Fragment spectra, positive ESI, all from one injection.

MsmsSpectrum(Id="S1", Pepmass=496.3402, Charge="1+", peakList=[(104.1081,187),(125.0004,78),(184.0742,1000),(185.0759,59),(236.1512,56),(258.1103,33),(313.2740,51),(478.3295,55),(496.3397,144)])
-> Level 3: LPC 16:0 | C24H50NO7P | [M+H]+. RT = 7.6 min.
Assigned peaks: 496.3397 C24H51NO7P+ precursor; 478.3295 C24H49NO6P+ (loss of H2O); 313.2740 C19H37O3+; 125.0004 C2H6O4P+; 104.1081 C5H14NO+

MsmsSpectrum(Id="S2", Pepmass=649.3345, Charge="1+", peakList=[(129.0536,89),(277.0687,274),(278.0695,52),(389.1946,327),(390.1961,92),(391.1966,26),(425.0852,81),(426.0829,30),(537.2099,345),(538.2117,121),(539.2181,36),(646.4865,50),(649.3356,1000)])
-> C36H50NaO9+; most likely C36H50O9 as [M+Na]+. No structure assigned. RT = 10.9 min.
Ranked candidates for C36H50O9 [M+Na]+: CCCCCCCCOC(=O)c1ccccc1C(=O)OCCOCCOC(=O)c1ccccc1C(=O)OCCCCCCCC 0.22; CCCCC(CC)COC(=O)c1ccccc1C(=O)OCCOCCOC(=O)c1ccccc1C(=O)OCC(CC)CCCC (in silico) 0.15; none of these 0.63
Assigned peaks: 649.3356 C36H50NaO9+ precursor; 537.2099 C28H34NaO9+; 425.0852 C20H18NaO9+

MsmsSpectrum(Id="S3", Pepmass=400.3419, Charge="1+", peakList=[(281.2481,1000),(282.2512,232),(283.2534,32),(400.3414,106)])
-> C23H46NO4+; most likely C23H46NO4 as [M]+. No structure assigned. RT = 7.2 min.
Ranked candidates for C23H46NO4 [M]+: CCCCCCC=CCCCCCCCC(=O)OCC[N+](C)(CCO)CCO 0.25; 2-[(3S)-3-acetyloxyhexadecanoyl]oxyethyl-trimethylazanium, CCCCCCCCCCCCCC(CC(=O)OCC[N+](C)(C)C)OC(C)=O 0.09; none of these 0.66
Assigned peaks: 400.3414 C23H46NO4+ precursor; 281.2481 C18H33O2+

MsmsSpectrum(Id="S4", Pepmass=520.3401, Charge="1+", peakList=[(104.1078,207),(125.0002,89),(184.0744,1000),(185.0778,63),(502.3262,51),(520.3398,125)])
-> Level 3: LPC 18:2 | C26H50NO7P | [M+H]+. Double-bond position and branching are not determined. RT = 7.3 min.
Assigned peaks: 520.3398 C26H51NO7P+ precursor; 502.3262 C26H49NO6P+ (loss of H2O); 125.0002 C2H6O4P+; 104.1078 C5H14NO+

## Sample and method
Species named by the depositors: Homo sapiens
MS platform: maXis
Health: no asthma
Material: child mattress dust
Project: Mattress Dust
